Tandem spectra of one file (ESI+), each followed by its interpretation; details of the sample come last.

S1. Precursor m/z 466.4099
MZ:89.0602 intensity:100
MZ:85.1017 intensity:25 assignment:C6H13+
MZ:131.1067 intensity:23 assignment:C7H15O2+
MZ:257.2472 intensity:20
MZ:315.2891 intensity:14
MZ:87.0446 intensity:9 assignment:C4H7O2+
MZ:449.3840 intensity:5 assignment:C25H53O6+
MZ:147.1015 intensity:5 assignment:C7H15O3+
MZ:97.1016 intensity:5 assignment:C7H13+
MZ:90.0635 intensity:5
MZ:258.2506 intensity:4
MZ:316.2926 intensity:4
MZ:111.1171 intensity:4
MZ:99.1172 intensity:3
MZ:117.0913 intensity:3
MZ:83.0861 intensity:2
MZ:129.0911 intensity:2
MZ:450.3862 intensity:2
What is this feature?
Likely formula C25H52O6 ([M+NH4]+, ion C25H56NO6+). Class: Organooxygen compounds. tR 350 s.
Possible structures for C25H52O6 [M+NH4]+ (probability): 0.11 CCCCCCCCCCCCOCCOCCOCC(C)OCC(C)OCC(C)O (in silico); 0.06 CCCCCCCCCCCCOCC(C)OCC(C)OCC(C)OCCOCCO; 0.83 something else

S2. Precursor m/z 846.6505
MZ:89.0602 intensity:100 assignment:C4H9O2+
MZ:85.1017 intensity:43 assignment:C6H13+
MZ:117.0912 intensity:36 assignment:C6H13O2+
MZ:133.0860 intensity:25 assignment:C6H13O3+
MZ:257.2472 intensity:17 assignment:C16H33O2+
MZ:87.0446 intensity:16 assignment:C4H7O2+
MZ:177.1120 intensity:14 assignment:C8H17O4+
MZ:97.1016 intensity:11 assignment:C7H13+
MZ:301.2733 intensity:9 assignment:C18H37O3+
MZ:99.1172 intensity:8 assignment:C7H15+
MZ:111.1171 intensity:7 assignment:C8H15+
MZ:161.1171 intensity:7 assignment:C8H17O3+
MZ:169.1949 intensity:6 assignment:C12H25+
MZ:83.0861 intensity:6 assignment:C6H11+
MZ:131.1067 intensity:5 assignment:C7H15O2+
MZ:113.1327 intensity:5 assignment:C8H17+
MZ:213.2211 intensity:5 assignment:C14H29O+
MZ:175.1325 intensity:5 assignment:C9H19O3+
What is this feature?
Likely formula C43H88O14 ([M+NH4]+, ion C43H92NO14+). Class: Organooxygen compounds. tR 352 s.

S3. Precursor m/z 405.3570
MZ:85.1017 intensity:100 assignment:C6H13+
MZ:103.0757 intensity:51 assignment:C5H11O2+
MZ:87.0809 intensity:39 assignment:C5H11O+
MZ:283.2631 intensity:31
MZ:143.1066 intensity:23 assignment:C8H15O2+
MZ:271.2628 intensity:22 assignment:C17H35O2+
MZ:89.0602 intensity:21
MZ:97.1016 intensity:18 assignment:C7H13+
MZ:99.1172 intensity:14 assignment:C7H15+
MZ:111.1172 intensity:13 assignment:C8H15+
MZ:83.0861 intensity:11 assignment:C6H11+
MZ:113.1326 intensity:10 assignment:C8H17+
MZ:169.1949 intensity:9 assignment:C12H25+
MZ:133.0859 intensity:9
MZ:325.2702 intensity:9
MZ:213.2215 intensity:7 assignment:C14H29O+
MZ:86.1051 intensity:7
MZ:117.0912 intensity:6 assignment:C6H13O2+
Which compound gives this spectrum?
Likely formula C23H48O5 ([M+H]+, ion C23H49O5+). Class: Organooxygen compounds. tR 353 s.
Possible structures for C23H48O5 [M+H]+ (probability): 0.17 CCCCCCCCCCCCOCCOCC(C)OCC(C)OCC(C)O (in silico); 0.83 something else

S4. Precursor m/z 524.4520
MZ:89.0602 intensity:100
MZ:85.1017 intensity:23 assignment:C6H13+
MZ:131.1067 intensity:22 assignment:C7H15O2+
MZ:257.2472 intensity:19 assignment:C16H33O2+
MZ:315.2890 intensity:14
MZ:87.0446 intensity:9 assignment:C4H7O2+
MZ:97.1016 intensity:5 assignment:C7H13+
MZ:90.0634 intensity:5
MZ:117.0912 intensity:5 assignment:C6H13O2+
MZ:147.1015 intensity:4 assignment:C7H15O3+
MZ:258.2505 intensity:4
MZ:316.2925 intensity:4
MZ:99.1172 intensity:3
MZ:111.1170 intensity:3
MZ:507.4258 intensity:2
MZ:83.0861 intensity:2
MZ:129.0910 intensity:2
Annotation?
Likely formula C28H58O7 ([M+NH4]+, ion C28H62NO7+). Class: Organooxygen compounds. tR 354 s.

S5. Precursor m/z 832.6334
MZ:89.0602 intensity:100 assignment:C4H9O2+
MZ:133.0860 intensity:56 assignment:C6H13O3+
MZ:85.1017 intensity:22 assignment:C6H13+
MZ:177.1120 intensity:18 assignment:C8H17O4+
MZ:87.0446 intensity:17 assignment:C4H7O2+
MZ:117.0912 intensity:12 assignment:C6H13O2+
MZ:97.1016 intensity:7 assignment:C7H13+
MZ:83.0861 intensity:4 assignment:C6H11+
MZ:90.0635 intensity:4
MZ:111.1171 intensity:4 assignment:C8H15+
MZ:131.0704 intensity:4 assignment:C6H11O3+
MZ:832.6368 intensity:4 assignment:precursor
MZ:313.3089 intensity:4
MZ:447.3468 intensity:3
MZ:134.0893 intensity:3
MZ:175.0967 intensity:3
MZ:221.1383 intensity:3
MZ:147.0470 intensity:3
Identity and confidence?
Likely formula C42H86O14 ([M+NH4]+, ion C42H90NO14+). Class: Organooxygen compounds. tR 358 s.
Possible structures for C42H86O14 [M+NH4]+ (probability): 0.30 CCCCCCCCCCCCCCCCOCCOCCOCCOCCOCCOCCOCCOCCOCCOCCOCCOCCOCCO; 0.70 something else

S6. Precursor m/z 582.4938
MZ:89.0602 intensity:100
MZ:131.1067 intensity:24 assignment:C7H15O2+
MZ:85.1017 intensity:23 assignment:C6H13+
MZ:257.2472 intensity:23 assignment:C16H33O2+
MZ:315.2891 intensity:16 assignment:C19H39O3+
MZ:87.0446 intensity:8 assignment:C4H7O2+
MZ:117.0912 intensity:6 assignment:C6H13O2+
MZ:97.1016 intensity:5 assignment:C7H13+
MZ:147.1016 intensity:5 assignment:C7H15O3+
MZ:90.0635 intensity:4
MZ:316.2925 intensity:4
MZ:258.2507 intensity:4
MZ:285.2786 intensity:4
MZ:99.1173 intensity:4
MZ:111.1171 intensity:3
MZ:83.0861 intensity:3
MZ:175.1329 intensity:3
MZ:129.0910 intensity:2
Identity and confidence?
Likely formula C31H64O8 ([M+NH4]+, ion C31H68NO8+). Class: Organooxygen compounds. tR 360 s.

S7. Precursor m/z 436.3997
MZ:89.0602 intensity:100
MZ:85.1017 intensity:93 assignment:C6H13+
MZ:133.0860 intensity:36
MZ:419.3730 intensity:33 assignment:C24H51O5+
MZ:117.0912 intensity:29 assignment:C6H13O2+
MZ:195.1227 intensity:26 assignment:C8H19O5+
MZ:285.2786 intensity:15
MZ:227.2367 intensity:14 assignment:C15H31O+
MZ:99.1172 intensity:13 assignment:C7H15+
MZ:420.3762 intensity:12
MZ:97.1016 intensity:9 assignment:C7H13+
MZ:177.1119 intensity:8
MZ:113.1328 intensity:8 assignment:C8H17+
MZ:86.1050 intensity:7
MZ:169.1951 intensity:7 assignment:C12H25+
MZ:107.0706 intensity:6 assignment:C4H11O3+
MZ:111.1171 intensity:6 assignment:C8H15+
MZ:83.0861 intensity:6 assignment:C6H11+
Best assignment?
Likely formula C24H50O5 ([M+NH4]+, ion C24H54NO5+). Class: Organooxygen compounds. tR 361 s.
Possible structures for C24H50O5 [M+NH4]+ (probability): 0.43 2-[2-[2-(2-hexadecoxyethoxy)ethoxy]ethoxy]ethanol, CCCCCCCCCCCCCCCCOCCOCCOCCOCCO; 0.08 CCCCCCCCCCCCOCC(C)OCC(C)OCC(C)OCC(C)O; 0.03 CCCCCCCCCCCCCCCOCC(C)OCCOCCOCCO (in silico); 0.46 something else

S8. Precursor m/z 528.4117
MZ:89.0602 intensity:100 assignment:C4H9O2+
MZ:133.0860 intensity:53 assignment:C6H13O3+
MZ:85.1017 intensity:24 assignment:C6H13+
MZ:177.1122 intensity:17 assignment:C8H17O4+
MZ:511.3845 intensity:12 assignment:C26H55O9+
MZ:229.2160 intensity:9 assignment:C14H29O2+
MZ:87.0446 intensity:7 assignment:C4H7O2+
MZ:117.0913 intensity:7 assignment:C6H13O2+
MZ:371.2275 intensity:5 assignment:C16H35O9+
MZ:273.2421 intensity:5 assignment:C16H33O3+
MZ:90.0636 intensity:5
MZ:134.0893 intensity:5
MZ:512.3889 intensity:5
MZ:185.1901 intensity:4 assignment:C12H25O+
MZ:81.0706 intensity:4 assignment:C6H9+
MZ:191.1060 intensity:4
MZ:209.1171 intensity:4
MZ:83.0862 intensity:4
Best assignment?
Likely formula C26H54O9 ([M+NH4]+, ion C26H58NO9+). Class: Organooxygen compounds. tR 363 s.
Possible structures for C26H54O9 [M+NH4]+ (probability): 0.46 CCCCCCCCCCOCCOCCOCCOCCOCCOCCOCCOCCO; 0.05 CC(C)CCCCCCCOCCOCCOCCOCCOCCOCCOCCOCCO; 0.49 something else

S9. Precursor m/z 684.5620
MZ:85.1017 intensity:100 assignment:C6H13+
MZ:89.0602 intensity:86
MZ:301.2734 intensity:50 assignment:C18H37O3+
MZ:117.0912 intensity:36 assignment:C6H13O2+
MZ:97.1016 intensity:29 assignment:C7H13+
MZ:111.1171 intensity:24 assignment:C8H15+
MZ:175.1328 intensity:22 assignment:C9H19O3+
MZ:99.1172 intensity:20 assignment:C7H15+
MZ:133.0860 intensity:17
MZ:169.1950 intensity:17 assignment:C12H25+
MZ:213.2212 intensity:16 assignment:C14H29O+
MZ:113.1327 intensity:14 assignment:C8H17+
MZ:257.2472 intensity:13 assignment:C16H33O2+
MZ:83.0861 intensity:13 assignment:C6H11+
MZ:87.0446 intensity:13 assignment:C4H7O2+
MZ:87.0809 intensity:12 assignment:C5H11O+
MZ:302.2768 intensity:11
MZ:86.1050 intensity:7
Best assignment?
Likely formula C36H74O10 ([M+NH4]+, ion C36H78NO10+). Class: Organooxygen compounds. tR 364 s.

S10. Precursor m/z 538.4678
MZ:85.1017 intensity:100 assignment:C6H13+
MZ:89.0602 intensity:55
MZ:271.2629 intensity:54 assignment:C17H35O2+
MZ:329.3047 intensity:42
MZ:103.0757 intensity:38 assignment:C5H11O2+
MZ:97.1016 intensity:35 assignment:C7H13+
MZ:87.0810 intensity:31 assignment:C5H11O+
MZ:111.1171 intensity:26 assignment:C8H15+
MZ:117.0912 intensity:24 assignment:C6H13O2+
MZ:83.0861 intensity:20 assignment:C6H11+
MZ:133.0860 intensity:17
MZ:99.1173 intensity:16 assignment:C7H15+
MZ:175.1328 intensity:14 assignment:C9H19O3+
MZ:272.2663 intensity:13
MZ:330.3082 intensity:12
MZ:241.2526 intensity:12 assignment:C16H33O+
MZ:87.0446 intensity:10 assignment:C4H7O2+
MZ:113.1328 intensity:10 assignment:C8H17+
Best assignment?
Likely formula C29H60O7 ([M+NH4]+, ion C29H64NO7+). Class: Organooxygen compounds. tR 364 s.

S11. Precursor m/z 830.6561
MZ:89.0603 intensity:100 assignment:C4H9O2+
MZ:85.1018 intensity:61 assignment:C6H13+
MZ:117.0913 intensity:44 assignment:C6H13O2+
MZ:301.2735 intensity:30 assignment:C18H37O3+
MZ:133.0860 intensity:24 assignment:C6H13O3+
MZ:97.1017 intensity:18 assignment:C7H13+
MZ:257.2474 intensity:17 assignment:C16H33O2+
MZ:111.1172 intensity:16 assignment:C8H15+
MZ:175.1329 intensity:15 assignment:C9H19O3+
MZ:87.0446 intensity:14 assignment:C4H7O2+
MZ:213.2213 intensity:12 assignment:C14H29O+
MZ:99.1173 intensity:12 assignment:C7H15+
MZ:169.1951 intensity:10 assignment:C12H25+
MZ:177.1121 intensity:9 assignment:C8H17O4+
MZ:131.1068 intensity:9 assignment:C7H15O2+
MZ:221.1384 intensity:9 assignment:C10H21O5+
MZ:113.1328 intensity:9 assignment:C8H17+
MZ:83.0861 intensity:8 assignment:C6H11+
What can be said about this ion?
Likely formula C43H88O13 ([M+NH4]+, ion C43H92NO13+). Class: Organooxygen compounds. tR 365 s.

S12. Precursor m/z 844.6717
MZ:89.0602 intensity:100
MZ:85.1017 intensity:34 assignment:C6H13+
MZ:257.2472 intensity:29 assignment:C16H33O2+
MZ:131.1067 intensity:17 assignment:C7H15O2+
MZ:117.0912 intensity:16 assignment:C6H13O2+
MZ:177.1120 intensity:12
MZ:87.0446 intensity:9 assignment:C4H7O2+
MZ:97.1016 intensity:8 assignment:C7H13+
MZ:133.0860 intensity:7
MZ:111.1171 intensity:6 assignment:C8H15+
MZ:175.1328 intensity:6 assignment:C9H19O3+
MZ:99.1172 intensity:6 assignment:C7H15+
MZ:258.2509 intensity:5
MZ:301.2736 intensity:5 assignment:C18H37O3+
MZ:83.0861 intensity:4 assignment:C6H11+
MZ:447.3461 intensity:4 assignment:C28H47O4+
MZ:90.0635 intensity:4
MZ:147.0472 intensity:3
Identity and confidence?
Likely formula C44H90O13 ([M+NH4]+, ion C44H94NO13+). Class: Organooxygen compounds. tR 373 s.
Possible structures for C44H90O13 [M+NH4]+ (probability): 0.11 CCCCCCCCCCCCCCOCC(C)OCC(C)OCC(C)OCC(C)OCC(C)OCC(C)OCCOCCOCCOCCOCCOCCO; 0.89 something else

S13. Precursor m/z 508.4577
MZ:85.1018 intensity:100 assignment:C6H13+
MZ:299.2943 intensity:74
MZ:103.0758 intensity:64 assignment:C5H11O2+
MZ:87.0810 intensity:49 assignment:C5H11O+
MZ:89.0603 intensity:45
MZ:97.1017 intensity:36 assignment:C7H13+
MZ:83.0861 intensity:29 assignment:C6H11+
MZ:111.1171 intensity:28 assignment:C8H15+
MZ:133.0860 intensity:22
MZ:357.3358 intensity:20
MZ:117.0913 intensity:17 assignment:C6H13O2+
MZ:300.3032 intensity:16
MZ:99.1173 intensity:14 assignment:C7H15+
MZ:125.1327 intensity:14 assignment:C9H17+
MZ:491.4303 intensity:13 assignment:C28H59O6+
MZ:447.3463 intensity:12
MZ:241.2522 intensity:10 assignment:C16H33O+
MZ:87.0446 intensity:9 assignment:C4H7O2+
Which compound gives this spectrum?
Likely formula C28H58O6 ([M+NH4]+, ion C28H62NO6+). Class: Organooxygen compounds. tR 376 s.

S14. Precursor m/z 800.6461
MZ:89.0602 intensity:100
MZ:85.1017 intensity:59 assignment:C6H13+
MZ:117.0912 intensity:37 assignment:C6H13O2+
MZ:133.0860 intensity:26
MZ:97.1017 intensity:23 assignment:C7H13+
MZ:329.3047 intensity:18 assignment:C20H41O3+
MZ:83.0861 intensity:16 assignment:C6H11+
MZ:111.1172 intensity:16 assignment:C8H15+
MZ:87.0446 intensity:13 assignment:C4H7O2+
MZ:175.1328 intensity:12 assignment:C9H19O3+
MZ:285.2785 intensity:10 assignment:C18H37O2+
MZ:177.1122 intensity:9
MZ:99.1172 intensity:9 assignment:C7H15+
MZ:131.1067 intensity:8 assignment:C7H15O2+
MZ:125.1341 intensity:8
MZ:113.1329 intensity:7 assignment:C8H17+
MZ:241.2526 intensity:7 assignment:C16H33O+
MZ:87.0810 intensity:6 assignment:C5H11O+
Best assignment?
Likely formula C42H86O12 ([M+NH4]+, ion C42H90NO12+). tR 381 s.
Possible structures for C42H86O12 [M+NH4]+ (probability): 0.25 CCCCCCCCCCCCCCOCC(C)OCC(C)OCC(C)OCC(C)OCC(C)OCC(C)OCCOCCOCCOCCOCCO; 0.75 something else

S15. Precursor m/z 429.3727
MZ:429.3724 intensity:100 assignment:precursor
MZ:95.0860 intensity:11 assignment:C7H11+
MZ:81.0705 intensity:10 assignment:C6H9+
MZ:411.3612 intensity:10 assignment:C29H47O+
MZ:175.1116 intensity:8 assignment:C12H15O+
MZ:109.1014 intensity:6 assignment:C8H13+
MZ:157.1012 intensity:5 assignment:C12H13+
MZ:393.3510 intensity:4 assignment:C29H45+
MZ:159.1169 intensity:4 assignment:C12H15+
MZ:412.3655 intensity:4
MZ:135.1170 intensity:4 assignment:C10H15+
MZ:107.0858 intensity:4 assignment:C8H11+
MZ:97.1017 intensity:4 assignment:C7H13+
MZ:83.0861 intensity:3 assignment:C6H11+
MZ:147.1166 intensity:3 assignment:C11H15+
MZ:123.1170 intensity:3 assignment:C9H15+
MZ:133.1010 intensity:3 assignment:C10H13+
MZ:145.1013 intensity:3 assignment:C11H13+
Identity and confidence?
Composition C29H49O2+; not identified further. Class: Steroids and steroid derivatives. tR 385 s.

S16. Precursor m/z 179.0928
MZ:137.0822 intensity:100 assignment:C6H9N4+
MZ:179.0927 intensity:25 assignment:precursor
MZ:95.0608 intensity:22 assignment:C5H7N2+
MZ:99.0557 intensity:17 assignment:C4H7N2O+
MZ:97.0401 intensity:13 assignment:C4H5N2O+
MZ:138.0864 intensity:8
MZ:110.0716 intensity:5 assignment:C5H8N3+
MZ:120.0558 intensity:4 assignment:C6H6N3+
MZ:116.9722 intensity:4
MZ:136.0870 intensity:4
MZ:96.0560 intensity:3
MZ:139.0614 intensity:3
MZ:138.1020 intensity:3
MZ:98.0481 intensity:3
MZ:161.0821 intensity:3
MZ:97.0763 intensity:3
MZ:122.0714 intensity:3
MZ:139.0977 intensity:3
Which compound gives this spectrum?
Composition C8H11N4O+; not identified further. tR 387 s.

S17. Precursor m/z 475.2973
MZ:363.1717 intensity:100 assignment:C20H28O4P+
MZ:251.0466 intensity:81 assignment:C12H12O4P+
MZ:307.1091 intensity:73 assignment:C16H20O4P+
MZ:364.1750 intensity:28
MZ:419.2344 intensity:16 assignment:C24H36O4P+
MZ:308.1125 intensity:15
MZ:252.0499 intensity:11
MZ:420.2375 intensity:6
MZ:365.1780 intensity:2
MZ:89.0602 intensity:2
Identity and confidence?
Likely formula C28H43O4P ([M+H]+, ion C28H44O4P+). Class: Organic phosphoric acids and derivatives. tR 388 s.
Possible structures for C28H43O4P [M+H]+ (probability): 0.30 bis(2,4-ditert-butylphenyl) hydrogen phosphate, CC(C)(C)c1ccc(OP(=O)(O)Oc2ccc(C(C)(C)C)cc2C(C)(C)C)c(C(C)(C)C)c1; 0.07 bis(2,6-ditert-butylphenyl) hydrogen phosphate, CC(C)(C)c1cccc(C(C)(C)C)c1OP(=O)(O)Oc1c(C(C)(C)C)cccc1C(C)(C)C; 0.04 CC(C)(C)CC(C)(C)c1ccc(OP(=O)(O)Oc2ccc(C(C)(C)CC(C)(C)C)cc2)cc1; 0.03 bis(3,5-ditert-butylphenyl) hydrogen phosphate, CC(C)(C)c1cc(OP(=O)(O)Oc2cc(C(C)(C)C)cc(C(C)(C)C)c2)cc(C(C)(C)C)c1; 0.56 something else

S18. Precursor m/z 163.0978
MZ:81.0453 intensity:100 assignment:C4H5N2+
MZ:82.0531 intensity:97
MZ:123.0794 intensity:92
MZ:163.0978 intensity:84 assignment:precursor
MZ:122.0716 intensity:71 assignment:C6H8N3+
MZ:83.0246 intensity:46
MZ:105.0339 intensity:45
MZ:124.0876 intensity:35 assignment:C6H10N3+
MZ:140.0818 intensity:29
MZ:136.0870 intensity:14 assignment:C7H10N3+
MZ:121.0638 intensity:14 assignment:C6H7N3+•
MZ:124.0508 intensity:13
MZ:98.0717 intensity:10 assignment:C4H8N3+
MZ:95.0607 intensity:9 assignment:C5H7N2+
MZ:83.0610 intensity:8 assignment:C4H7N2+
MZ:148.0868 intensity:6
MZ:97.0764 intensity:5 assignment:C5H9N2+
MZ:107.0608 intensity:5 assignment:C6H7N2+
What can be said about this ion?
Composition C8H11N4+; not identified further. tR 388 s.

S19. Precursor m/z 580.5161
MZ:85.1018 intensity:100 assignment:C6H13+
MZ:117.0913 intensity:54 assignment:C6H13O2+
MZ:313.3102 intensity:33 assignment:C20H41O2+
MZ:255.2682 intensity:26 assignment:C17H35O+
MZ:89.0603 intensity:19
MZ:97.1016 intensity:14 assignment:C7H13+
MZ:197.2266 intensity:12 assignment:C14H29+
MZ:83.0869 intensity:12
MZ:175.1354 intensity:11 assignment:C12H17N+•
MZ:133.0876 intensity:11
MZ:99.1183 intensity:11
MZ:127.1499 intensity:10
MZ:447.3535 intensity:8
MZ:111.1183 intensity:8
MZ:113.1340 intensity:8
MZ:314.3152 intensity:5
MZ:101.0970 intensity:5 assignment:C6H13O+
MZ:86.1058 intensity:4
Which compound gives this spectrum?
Likely formula C32H66O7 ([M+NH4]+, ion C32H70NO7+). Class: Organooxygen compounds. tR 400 s.
Possible structures for C32H66O7 [M+NH4]+ (probability): 0.19 CCCCCCCCCCCCCCOCC(C)OCC(C)OCC(C)OCC(C)OCC(C)OCC(C)O (in silico); 0.81 something else

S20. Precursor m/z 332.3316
MZ:332.3308 intensity:100 assignment:precursor
MZ:91.0547 intensity:41 assignment:C7H7+
MZ:149.0597 intensity:33
MZ:240.2684 intensity:25 assignment:C16H34N+
MZ:241.2717 intensity:5
MZ:92.0582 intensity:4
MZ:150.0630 intensity:4
MZ:105.0350 intensity:4
MZ:119.0859 intensity:3 assignment:C9H11+
MZ:240.2452 intensity:1
What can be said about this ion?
Composition C23H42N+; not identified further. Class: Benzene and substituted derivatives. tR 412 s.

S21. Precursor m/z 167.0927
MZ:125.0824 intensity:100 assignment:C5H9N4+
MZ:124.0871 intensity:23 assignment:C6H10N3+
MZ:167.0923 intensity:15 assignment:precursor
MZ:141.0546 intensity:7
MZ:109.0763 intensity:6 assignment:C6H9N2+
MZ:150.1025 intensity:6
MZ:126.0862 intensity:6
MZ:126.1025 intensity:4
MZ:150.0663 intensity:3
MZ:122.0714 intensity:3
MZ:98.0479 intensity:3
MZ:126.0664 intensity:3
MZ:111.0921 intensity:3
MZ:139.0742 intensity:3
MZ:109.0287 intensity:2
Annotation?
Likely formula C7H10N4O ([M+H]+, ion C7H11N4O+). Class: Organonitrogen compounds. tR 419 s.
Possible structures for C7H10N4O [M+H]+ (probability): 0.06 CC(=O)Nc1nc(C)nc(C)n1 (in silico); 0.05 CC(=O)Nc1nnc(C)c(C)n1 (in silico); 0.04 N-[6-(methylamino)pyrimidin-4-yl]acetamide, CNc1cc(NC(C)=O)ncn1; 0.85 something else

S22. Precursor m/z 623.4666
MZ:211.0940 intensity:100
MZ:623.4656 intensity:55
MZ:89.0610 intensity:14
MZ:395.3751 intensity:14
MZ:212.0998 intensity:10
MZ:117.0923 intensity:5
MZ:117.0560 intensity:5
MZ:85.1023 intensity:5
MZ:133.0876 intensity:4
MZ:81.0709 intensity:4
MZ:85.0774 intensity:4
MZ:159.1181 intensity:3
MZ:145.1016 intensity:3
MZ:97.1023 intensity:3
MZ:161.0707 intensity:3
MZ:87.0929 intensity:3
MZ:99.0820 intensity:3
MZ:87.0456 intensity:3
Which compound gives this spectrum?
Not annotated. tR 420 s.

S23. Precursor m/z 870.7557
MZ:575.5021 intensity:100 assignment:C37H67O4+
MZ:95.0860 intensity:91 assignment:C7H11+
MZ:81.0705 intensity:87 assignment:C6H9+
MZ:597.4882 intensity:60 assignment:C39H65O4+
MZ:121.1014 intensity:56 assignment:C9H13+
MZ:573.4883 intensity:54 assignment:C37H65O4+
MZ:599.5018 intensity:49 assignment:C39H67O4+
MZ:93.0704 intensity:46 assignment:C7H9+
MZ:109.1015 intensity:45 assignment:C8H13+
MZ:79.0548 intensity:41 assignment:C6H7+
MZ:571.4725 intensity:38 assignment:C37H63O4+
MZ:147.0471 intensity:38
MZ:576.5073 intensity:37
MZ:135.1168 intensity:36 assignment:C10H15+
MZ:261.2259 intensity:34
MZ:83.0862 intensity:32 assignment:C6H11+
MZ:89.0603 intensity:32
MZ:574.4896 intensity:27
What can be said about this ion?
Level 3: TG 52:5 | C55H96O6 | [M+NH4]+. tR 420 s.

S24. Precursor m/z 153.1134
MZ:112.0873 intensity:100 assignment:C5H10N3+
MZ:153.1133 intensity:49 assignment:precursor
MZ:111.0920 intensity:33 assignment:C6H11N2+
MZ:136.0870 intensity:31 assignment:C7H10N3+
MZ:112.0509 intensity:19
MZ:110.0717 intensity:19 assignment:C5H8N3+
MZ:95.0608 intensity:17 assignment:C5H7N2+
MZ:111.0802 intensity:13
MZ:85.0766 intensity:11 assignment:C4H9N2+
MZ:109.0765 intensity:10 assignment:C6H9N2+
MZ:111.0444 intensity:6
MZ:97.0765 intensity:6 assignment:C5H9N2+
MZ:113.0715 intensity:5
MZ:125.0600 intensity:5
MZ:83.0610 intensity:5 assignment:C4H7N2+
MZ:113.0896 intensity:4
MZ:111.0680 intensity:4
MZ:137.1066 intensity:4
Best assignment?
Composition C7H13N4+; not identified further. tR 421 s.

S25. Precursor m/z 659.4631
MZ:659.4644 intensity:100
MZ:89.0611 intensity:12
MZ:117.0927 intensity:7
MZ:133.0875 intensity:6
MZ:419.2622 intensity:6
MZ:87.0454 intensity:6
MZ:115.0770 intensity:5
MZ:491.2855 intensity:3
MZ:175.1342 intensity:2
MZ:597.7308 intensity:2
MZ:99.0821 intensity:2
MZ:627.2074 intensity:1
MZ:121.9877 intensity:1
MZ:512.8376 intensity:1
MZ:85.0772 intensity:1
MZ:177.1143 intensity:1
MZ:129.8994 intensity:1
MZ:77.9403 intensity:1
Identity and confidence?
No annotation. tR 429 s.

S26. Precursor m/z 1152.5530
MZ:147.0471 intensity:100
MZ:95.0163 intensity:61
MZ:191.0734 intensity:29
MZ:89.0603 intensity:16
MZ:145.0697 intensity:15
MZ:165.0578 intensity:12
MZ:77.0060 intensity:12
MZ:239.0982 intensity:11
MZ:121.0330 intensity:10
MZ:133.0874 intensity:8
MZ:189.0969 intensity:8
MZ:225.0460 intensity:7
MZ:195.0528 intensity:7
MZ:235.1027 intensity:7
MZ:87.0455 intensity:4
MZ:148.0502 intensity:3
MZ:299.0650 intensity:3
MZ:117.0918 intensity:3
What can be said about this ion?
Unknown. tR 429 s.

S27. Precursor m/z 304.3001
MZ:304.2995 intensity:100 assignment:precursor
MZ:91.0547 intensity:39 assignment:C7H7+
MZ:212.2371 intensity:24 assignment:C14H30N+
MZ:92.0591 intensity:4
MZ:213.2440 intensity:3
MZ:136.1137 intensity:2
MZ:287.2422 intensity:2
MZ:201.1665 intensity:1
What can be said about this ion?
[M]+ of C21H38N: Benzododecinium, CCCCCCCCCCCC[N+](C)(C)Cc1ccccc1, or an isomer much like it. Class: Benzene and substituted derivatives. tR 429 s.
Possible structures for C21H38N [M]+ (probability): 0.94 Benzododecinium, CCCCCCCCCCCC[N+](C)(C)Cc1ccccc1; 0.06 something else

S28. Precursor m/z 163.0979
MZ:81.0453 intensity:100 assignment:C4H5N2+
MZ:163.0976 intensity:91 assignment:precursor
MZ:123.0794 intensity:84
MZ:82.0531 intensity:77
MZ:122.0715 intensity:69 assignment:C6H8N3+
MZ:83.0245 intensity:44
MZ:124.0874 intensity:34 assignment:C6H10N3+
MZ:140.0818 intensity:29
MZ:105.0338 intensity:28
MZ:83.0609 intensity:21 assignment:C4H7N2+
MZ:148.0867 intensity:16
MZ:136.0868 intensity:14 assignment:C7H10N3+
MZ:124.0508 intensity:11
MZ:98.0717 intensity:10 assignment:C4H8N3+
MZ:121.0638 intensity:9
MZ:95.0608 intensity:8 assignment:C5H7N2+
MZ:107.0605 intensity:6 assignment:C6H7N2+
MZ:97.0763 intensity:5 assignment:C5H9N2+
Which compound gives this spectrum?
Composition C8H11N4+; not identified further. tR 430 s.

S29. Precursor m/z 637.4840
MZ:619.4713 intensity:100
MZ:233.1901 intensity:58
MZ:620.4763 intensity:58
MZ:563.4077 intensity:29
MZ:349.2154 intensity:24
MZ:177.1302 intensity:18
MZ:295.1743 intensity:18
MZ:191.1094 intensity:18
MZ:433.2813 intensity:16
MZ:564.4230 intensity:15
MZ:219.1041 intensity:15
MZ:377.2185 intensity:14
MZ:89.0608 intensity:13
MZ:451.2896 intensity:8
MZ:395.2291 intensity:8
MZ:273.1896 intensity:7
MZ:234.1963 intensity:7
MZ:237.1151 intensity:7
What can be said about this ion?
Not annotated. tR 430 s.

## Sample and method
Listed for the study as a whole: Homo sapiens, environmental samples
Mass spectrometer: Orbitrap (Q-Exactive)
Preparation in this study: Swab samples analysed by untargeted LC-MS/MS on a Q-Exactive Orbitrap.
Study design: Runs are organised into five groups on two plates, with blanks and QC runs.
Sample metadata: material: swab
Repository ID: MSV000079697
